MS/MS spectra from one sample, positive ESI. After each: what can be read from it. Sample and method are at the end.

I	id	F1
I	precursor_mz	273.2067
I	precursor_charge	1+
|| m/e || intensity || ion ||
|| 273.207 || 999 || C15H29O4+ precursor ||
|| 177.164 || 974 || C13H21+ loss of C2H8O4 ||
|| 121.101 || 694 || C9H13+ loss of C6H16O4 ||
|| 95.086 || 669 || C7H11+ loss of C8H18O4 ||
|| 195.175 || 517 || C13H23O+ loss of C2H6O3 ||
|| 81.070 || 459 || C6H9+ loss of C9H20O4 ||
|| 135.117 || 404 || C10H15+ loss of C5H14O4 ||
|| 187.148 || 402 || C14H19+ loss of CH10O4 ||
|| 97.101 || 350 || C7H13+ loss of C8H16O4 ||
|| 69.070 || 318 || C5H9+ ||
|| 107.086 || 287 || C8H11+ loss of C7H18O4 ||
|| 109.101 || 223 || C8H13+ loss of C7H16O4 ||
|| 83.086 || 210 || C6H11+ loss of C9H18O4 ||
|| 67.055 || 200 || C5H7+ ||
|| 93.070 || 167 || C7H9+ loss of C8H20O4 ||
|| 57.070 || 165 || C4H9+ ||
|| 55.055 || 126 || C4H7+ ||
|| 97.065 || 124 || C6H9O+ loss of C9H20O3 ||
|| 223.170 || 120 || C14H23O2+ loss of CH6O2 ||
|| 111.081 || 118 || C7H11O+ loss of C8H18O3 ||
|| 125.096 || 113 || C8H13O+ loss of C7H16O3 ||
|| 123.117 || 97 || C9H15+ loss of C6H14O4 ||
Result: Likely formula C15H28O4 ([M+H]+, ion C15H29O4+). Eluted at 533 s.
Ranked candidates for C15H28O4 [M+H]+: 14-methoxy-14-oxotetradecanoic acid, COC(=O)CCCCCCCCCCCCC(=O)O: 0.43; Pentadecanedioic acid, O=C(O)CCCCCCCCCCCCCC(=O)O: 0.06; none of these: 0.51

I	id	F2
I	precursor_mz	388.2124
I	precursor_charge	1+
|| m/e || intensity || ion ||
|| 163.076 || 999 || C10H11O2+ ||
|| 74.097 || 282 || C4H12N+ ||
|| 105.034 || 171 || C7H5O+ ||
|| 335.387 || 22 ||  ||
|| 123.117 || 20 ||  ||
Result: Composition C22H30NO5+; not identified further. Eluted at 556 s.

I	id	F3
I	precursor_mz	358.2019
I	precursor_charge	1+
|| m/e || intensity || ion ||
|| 91.054 || 999 || C7H7+ ||
|| 149.024 || 830 || C8H5O3+ ||
|| 74.097 || 100 ||  ||
|| 205.086 || 80 || C12H13O3+ loss of C9H15NO ||
|| 81.070 || 42 || C6H9+ ||
|| 295.266 || 30 ||  ||
|| 124.891 || 26 ||  ||
|| 59.990 || 21 ||  ||
Result: Composition C21H28NO4+; not identified further. Eluted at 562 s.

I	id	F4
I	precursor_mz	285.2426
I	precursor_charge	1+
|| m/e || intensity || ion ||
|| 95.086 || 999 || C7H11+ loss of C10H22O3 ||
|| 81.070 || 680 || C6H9+ ||
|| 109.101 || 664 || C8H13+ loss of C9H20O3 ||
|| 83.086 || 655 || C6H11+ ||
|| 69.070 || 599 || C5H9+ ||
|| 285.243 || 567 || C17H33O3+ precursor ||
|| 97.101 || 517 || C7H13+ loss of C10H20O3 ||
|| 57.070 || 453 || C4H9+ ||
|| 249.222 || 273 || C17H29O+ loss of 2 H2O ||
|| 231.211 || 265 || C17H27+ loss of 3 H2O ||
|| 67.055 || 259 || C5H7+ ||
|| 123.117 || 251 || C9H15+ loss of C8H18O3 ||
|| 71.086 || 243 || C5H11+ ||
|| 111.117 || 240 || C8H15+ loss of C9H18O3 ||
|| 135.117 || 210 || C10H15+ loss of C7H18O3 ||
|| 161.133 || 201 ||  ||
|| 85.065 || 195 || C5H9O+ ||
|| 137.132 || 192 || C10H17+ loss of C7H16O3 ||
|| 149.133 || 186 || C11H17+ loss of C6H16O3 ||
|| 267.232 || 186 || C17H31O2+ loss of H2O ||
|| 147.117 || 185 || C11H15+ loss of C6H18O3 ||
|| 133.101 || 184 || C10H13+ loss of C7H20O3 ||
Result: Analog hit: FA 18:2;O | [M+H]+ | delta -12.0000 | -C. That gives C17H32O3 ([M+H]+). The formula is firmer than the structure. Eluted at 564 s.

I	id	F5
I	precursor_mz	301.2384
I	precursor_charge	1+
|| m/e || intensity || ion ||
|| 301.238 || 999 || C17H33O4+ precursor ||
|| 95.086 || 967 || C7H11+ ||
|| 81.070 || 867 || C6H9+ ||
|| 135.117 || 866 || C10H15+ loss of C7H18O4 ||
|| 109.101 || 861 || C8H13+ loss of C9H20O4 ||
|| 205.195 || 853 || C15H25+ loss of C2H8O4 ||
|| 223.206 || 697 || C15H27O+ loss of C2H6O3 ||
|| 149.132 || 633 || C11H17+ loss of C6H16O4 ||
|| 83.086 || 628 || C6H11+ ||
|| 121.101 || 626 || C9H13+ loss of C8H20O4 ||
|| 97.101 || 612 || C7H13+ ||
|| 123.117 || 527 || C9H15+ loss of C8H18O4 ||
|| 57.070 || 449 || C4H9+ ||
|| 107.086 || 446 || C8H11+ loss of C9H22O4 ||
|| 69.070 || 426 || C5H9+ ||
|| 67.055 || 418 || C5H7+ ||
|| 93.070 || 316 || C7H9+ ||
|| 111.081 || 296 || C7H11O+ loss of C10H22O3 ||
|| 97.065 || 294 || C6H9O+ ||
|| 133.101 || 258 || C10H13+ loss of C7H20O4 ||
|| 251.201 || 244 || C16H27O2+ loss of CH6O2 ||
|| 125.097 || 242 || C8H13O+ loss of C9H20O3 ||
Result: Likely formula C17H32O4 ([M+H]+, ion C17H33O4+). Eluted at 571 s.
Ranked candidates for C17H32O4 [M+H]+: Heptadecanedioic acid, O=C(O)CCCCCCCCCCCCCCCC(=O)O: 0.46; none of these: 0.54

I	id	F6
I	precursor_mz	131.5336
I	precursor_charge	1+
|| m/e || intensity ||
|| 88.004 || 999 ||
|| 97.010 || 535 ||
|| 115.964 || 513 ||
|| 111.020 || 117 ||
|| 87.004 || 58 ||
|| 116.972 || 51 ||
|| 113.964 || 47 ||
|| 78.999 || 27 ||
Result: Not annotated. Eluted at 598 s.

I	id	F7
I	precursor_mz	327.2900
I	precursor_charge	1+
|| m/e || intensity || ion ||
|| 95.086 || 999 || C7H11+ ||
|| 109.101 || 781 || C8H13+ ||
|| 83.086 || 778 || C6H11+ ||
|| 97.101 || 727 || C7H13+ ||
|| 69.070 || 682 || C5H9+ ||
|| 81.070 || 593 || C6H9+ ||
|| 57.070 || 426 || C4H9+ ||
|| 111.117 || 362 || C8H15+ ||
|| 123.117 || 344 || C9H15+ ||
|| 55.055 || 325 || C4H7+ ||
|| 67.055 || 313 || C5H7+ ||
|| 327.294 || 240 || C20H39O3+ precursor ||
|| 291.269 || 235 || C20H35O+ loss of 2 H2O ||
|| 121.101 || 198 || C9H13+ ||
|| 85.101 || 190 || C6H13+ ||
|| 93.070 || 184 || C7H9+ ||
|| 135.117 || 184 || C10H15+ loss of C10H24O3 ||
|| 71.086 || 164 || C5H11+ ||
|| 149.133 || 160 || C11H17+ loss of C9H22O3 ||
|| 137.133 || 157 || C10H17+ loss of C10H22O3 ||
|| 107.086 || 153 || C8H11+ ||
|| 85.065 || 149 || C5H9O+ ||
Result: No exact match. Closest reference: FA 18:1 ([M+H]+ 283.2632), shifted by +44.0262 (+C2H4O). Likely C20H38O3, observed as [M+H]+. The link is tentative. Eluted at 599 s.

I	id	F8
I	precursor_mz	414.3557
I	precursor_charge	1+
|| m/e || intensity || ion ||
|| 74.097 || 999 || C4H12N+ ||
|| 337.275 || 142 ||  ||
|| 95.086 || 141 || C7H11+ ||
|| 319.263 || 132 ||  ||
|| 109.101 || 121 || C8H13+ ||
|| 97.101 || 117 || C7H13+ ||
|| 83.086 || 102 || C6H11+ ||
|| 57.070 || 94 || C4H9+ ||
|| 135.117 || 93 || C10H15+ ||
|| 351.327 || 90 ||  ||
|| 399.927 || 81 ||  ||
|| 257.963 || 72 ||  ||
|| 206.159 || 72 ||  ||
|| 225.046 || 69 ||  ||
|| 71.086 || 65 || C5H11+ ||
|| 81.070 || 65 || C6H9+ ||
Result: Composition C22H49NNaO4+; not identified further. Another ion of the same compound would help confirm this. Eluted at 606 s.

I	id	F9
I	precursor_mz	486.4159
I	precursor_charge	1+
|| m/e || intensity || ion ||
|| 74.097 || 999 ||  ||
|| 95.086 || 124 || C7H11+ ||
|| 121.101 || 106 || C9H13+ ||
|| 109.101 || 94 || C8H13+ ||
|| 69.070 || 93 || C5H9+ ||
|| 147.116 || 85 || C11H15+ ||
|| 55.055 || 78 || C4H7+ ||
|| 85.102 || 77 || C6H13+ ||
|| 297.699 || 77 ||  ||
|| 97.101 || 76 || C7H13+ ||
|| 81.070 || 72 || C6H9+ ||
|| 123.117 || 70 || C9H15+ ||
|| 83.086 || 68 || C6H11+ ||
|| 225.039 || 66 ||  ||
|| 135.117 || 63 || C10H15+ ||
|| 394.754 || 62 ||  ||
|| 129.148 || 62 ||  ||
|| 57.070 || 59 || C4H9+ ||
|| 71.086 || 56 || C5H11+ ||
Result: Precursor ion composition C28H56NO5+; no structure assigned. Eluted at 637 s.

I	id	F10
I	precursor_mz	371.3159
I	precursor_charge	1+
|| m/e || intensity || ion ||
|| 129.055 || 999 || C6H9O3+ ||
|| 147.065 || 751 || C6H11O4+ ||
|| 111.044 || 712 || C6H7O2+ ||
|| 101.060 || 512 || C5H9O2+ ||
|| 71.086 || 236 || C5H11+ ||
|| 57.070 || 173 || C4H9+ (*CCCC) ||
|| 83.049 || 80 || C5H7O+ ||
|| 55.055 || 67 || C4H7+ ||
|| 81.070 || 20 ||  ||
Result: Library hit: Di(2-ethylhexyl) adipate; C22H42O4; [M+H]+; CCCCC(CC)COC(=O)CCCCC(=O)OCC(CC)CCCC. No standard was run, so an isomer is possible. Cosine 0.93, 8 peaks. Eluted at 642 s.

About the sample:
Sample origin: Mus musculus
Acquired on: Q Exactive
Preparation in this study: Microflow LC on a Q Exactive.
Study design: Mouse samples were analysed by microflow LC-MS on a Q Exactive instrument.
Method: microflow LC, Q Exactive
Data set: 07192021 samples QE data
